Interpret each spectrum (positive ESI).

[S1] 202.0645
59.0608/2 67.0420/1
86.0961/1 95.0603/2
96.0681/2 97.0759/2
98.0058/2 100.0213/4 [C4H6NS+]
114.0372/6 [C5H8NS+ (loss of C2H4N2O2)] 115.0323/2
123.0790/2 127.0324/4 [C5H7N2S+ (loss of C2H5NO2)]
128.0401/74 129.0477/5 [C5H9N2S+ (loss of C2H3NO2)]
139.0322/11 [C6H7N2S+ (loss of CH5NO2)] 141.0479/70 [C6H9N2S+ (loss of CH3NO2)]
145.0608/2 156.0587/23 [C6H10N3S+ (loss of CH2O2)]
157.0430/5 [C6H9N2OS+ (loss of CH3NO)] 167.0270/7 [C7H7N2OS+ (loss of H2O + NH3)]
185.0377/47 [C7H9N2O2S+ (loss of NH3)] 202.0641/100 [C7H12N3O2S+ precursor]
What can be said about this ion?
The ion is C7H12N3O2S+. Likely class: Carboxylic acids and derivatives. (p = 1.00). Eluted at 2.9 min.

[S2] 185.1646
55.0548/2 69.0702/4 [C5H9+]
70.0655/2 72.0810/20 [C4H10N+]
84.0809/3 86.0964/29 [C5H12N+ (loss of C5H9NO)]
129.0696/1 130.0649/2
140.1432/100 [C9H18N+ (loss of CH3NO)] 157.0761/5
157.1336/1 185.1647/15 [C10H21N2O+ precursor]
Best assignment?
The ion is C10H21N2O+. (p = 1.00). Eluted at 3.0 min.

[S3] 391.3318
69.0701/27 [C5H9+] 70.0653/17 [C4H8N+]
72.0810/96 [C4H10N+] 74.0601/1
84.0807/66 [C5H10N+] 86.0964/14 [C5H12N+]
100.1120/1 101.1073/2
110.0711/1 120.0805/5 [C8H10N+]
129.1021/3 133.1009/1
138.1274/8 [C9H16N+] 140.1431/100 [C9H18N+]
149.0234/4 156.1382/2
169.1698/15 [C10H21N2+] 189.1637/2
290.2469/1 306.2423/26 [C19H32NO2+ (loss of C5H11N)]
332.9450/1 391.3313/37 [C24H43N2O2+ precursor]
What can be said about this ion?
The ion is C24H43N2O2+. Likely class: Prenol lipids. (p = 0.97). Eluted at 3.0 min.

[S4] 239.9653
69.0701/1 84.0444/12
88.0392/2 129.0658/2
133.0520/100 [C8H7NO+•] 148.0770/1
160.0395/6 [C9H6NO2+ (loss of HBr)] 161.0469/51 [C9H7NO2+•]
165.1271/1 195.0754/2
211.9707/4 222.1477/1
223.0708/3 239.9655/59 [C9H7BrNO2+ precursor]
Which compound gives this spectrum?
The ion is C9H7BrNO2+. Likely class: Indoles and derivatives. (p = 0.97). Eluted at 3.1 min.

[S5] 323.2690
69.0701/4 70.0653/12 [C4H8N+]
72.0810/100 [C4H10N+] 84.0808/69 [C5H10N+]
86.0963/12 [C5H12N+] 95.0852/4 [C7H11+]
101.1073/10 [C5H13N2+] 105.0695/6 [C8H9+]
110.0713/3 120.0806/8 [C8H10N+]
123.0794/4 127.0327/5
129.1027/3 137.0457/5
147.1175/3 184.0739/5
202.0638/3 279.1443/10
281.1050/4 305.1044/5
306.2421/9 [C19H32NO2+ (loss of NH3)] 323.2692/74 [C19H35N2O2+ precursor]
What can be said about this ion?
The ion is C19H35N2O2+. (p = 0.97). Eluted at 3.1 min.

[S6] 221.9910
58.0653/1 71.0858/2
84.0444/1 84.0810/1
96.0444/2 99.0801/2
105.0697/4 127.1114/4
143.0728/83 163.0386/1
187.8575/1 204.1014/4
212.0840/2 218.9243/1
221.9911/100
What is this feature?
Unknown. Eluted at 3.1 min.

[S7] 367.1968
57.0704/2 69.0699/2
70.0653/17 [C4H8N+] 72.0810/28 [C4H10N+]
83.0602/3 84.0442/2
84.0807/8 [C5H10N+] 85.0648/3
86.0965/15 [C5H12N+] 95.0601/2
104.1073/2 110.0711/100 [C5H8N3+]
120.0804/9 [C8H10N+] 127.0326/4
129.1023/8 [C6H13N2O+] 156.0766/93 [C6H10N3O2+]
184.0729/3 184.1333/8 [C10H18NO2+]
202.0642/2 265.1302/3
349.1870/3 367.1985/31 [C17H27N4O5+ precursor]
What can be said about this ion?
Ion C17H27N4O5+, likely [M+H]+ of C17H26N4O5; structure open. (p = 0.92). Eluted at 3.1 min.

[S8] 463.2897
70.0653/66 [C4H8N+] 72.0809/43 [C4H10N+]
73.0843/8 74.0602/5 [C3H8NO+]
84.0445/7 [C4H6NO+] 84.0807/20 [C5H10N+]
86.0964/60 [C5H12N+] 110.0712/12 [C5H8N3+]
116.0704/6 [C5H10NO2+] 120.0807/36 [C8H10N+]
129.1021/14 [C6H13N2O+] 138.0525/5 [C5H9NNaO2+]
138.1275/10 [C9H16N+] 139.1309/9
140.1431/24 [C9H18N+] 141.1466/17
143.1182/5 [C7H15N2O+] 154.0848/5
253.1519/18 [C11H22N2NaO3+] 320.2299/9 [C16H31N3NaO2+]
366.2356/36 [C17H33N3NaO4+ (loss of C5H7NO)] 463.2895/100 [C22H40N4NaO5+ precursor]
What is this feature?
Ion C22H40N4NaO5+, likely [M+Na]+ of C22H40N4O5; structure open. (p = 0.95). Eluted at 3.1 min.

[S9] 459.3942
55.0546/1 69.0701/18 [C5H9+]
70.0653/22 [C4H8N+] 72.0810/69 [C4H10N+]
74.0600/2 84.0445/4
84.0808/9 [C5H10N+] 86.0964/24 [C5H12N+]
102.0547/2 110.0710/4
116.0706/3 120.0805/10 [C8H10N+]
127.0319/2 129.1019/6 [C6H13N2O+]
138.1273/2 140.1431/100 [C9H18N+]
201.1235/2 210.0211/3
250.1188/2 320.2597/2
346.1387/2 459.3933/9 [C29H51N2O2+ precursor]
Annotation?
The ion is C29H51N2O2+. (p = 0.99). Eluted at 3.2 min.

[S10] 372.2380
60.0812/13 [C3H10N+] 70.0654/24 [C4H8N+]
72.0810/18 [C4H10N+] 79.0542/7 [C6H7+]
81.0700/22 [C6H9+] 84.0809/13 [C5H10N+]
85.0283/25 [C4H5O2+] 86.0963/45 [C5H12N+]
91.0542/7 [C7H7+] 105.0698/16 [C8H9+]
107.0855/8 [C8H11+] 109.1011/7 [C8H13+]
120.0804/21 [C8H10N+] 123.1169/14 [C9H15+]
127.0328/8 129.1019/15
133.1012/26 [C10H13+] 144.1017/7 [C7H14NO2+]
151.1121/11 [C10H15O+] 184.0731/8 [C9H12O4+•]
213.0758/11 [C10H13O5+] 372.2403/100 [C19H34NO6+ precursor]
Which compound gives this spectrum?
Lipid: CAR 12:2;O2 (C19H33NO6, [M+H]+). Eluted at 3.2 min.

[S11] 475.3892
69.0701/19 [C5H9+] 70.0653/58 [C4H8N+]
72.0810/47 [C4H10N+] 84.0444/3
84.0807/16 [C5H10N+] 86.0964/25 [C5H12N+]
98.0964/9 [C6H12N+] 110.0707/2
116.0703/2 120.0806/7 [C8H10N+]
129.1020/6 [C6H13N2O+] 138.1275/100 [C9H16N+]
140.1431/69 [C9H18N+] 152.1432/6 [C10H18N+]
154.1586/11 [C10H20N+] 170.1174/2
215.1394/3 229.1543/5 [C11H21N2O3+]
237.2325/23 [C15H29N2+] 263.1390/3
457.3791/3 475.3898/4 [C29H51N2O3+ precursor]
Best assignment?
The ion is C29H51N2O3+. (p = 0.93). Eluted at 3.2 min.

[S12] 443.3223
55.0547/5 [C4H7+] 69.0700/6 [C5H9+]
70.0654/26 [C4H8N+] 72.0810/100 [C4H10N+]
84.0442/6 [C4H6NO+] 84.0808/9 [C5H10N+]
86.0964/95 [C5H12N+] 116.0704/4 [C5H10NO2+]
118.0496/11 [C4H8NO3+] 120.0805/16 [C8H10N+]
127.0318/4 129.1025/12 [C6H13N2O+]
132.1022/6 [C6H14NO2+] 136.0758/4 [C8H10NO+]
138.1273/12 [C9H16N+] 140.1432/14 [C9H18N+]
184.0727/4 185.1646/68 [C10H21N2O+]
201.1230/4 213.1596/55 [C11H21N2O2+]
231.1700/41 [C11H23N2O3+] 312.2271/5 [C16H30N3O3+]
What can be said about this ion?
Ion C22H43N4O5+, likely [M+H]+ of C22H42N4O5; structure open. Likely class: Polypeptides. (p = 0.97). Eluted at 3.3 min.

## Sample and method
Source given for the study: environmental samples
Mass spectrometer: Q Exactive
Method: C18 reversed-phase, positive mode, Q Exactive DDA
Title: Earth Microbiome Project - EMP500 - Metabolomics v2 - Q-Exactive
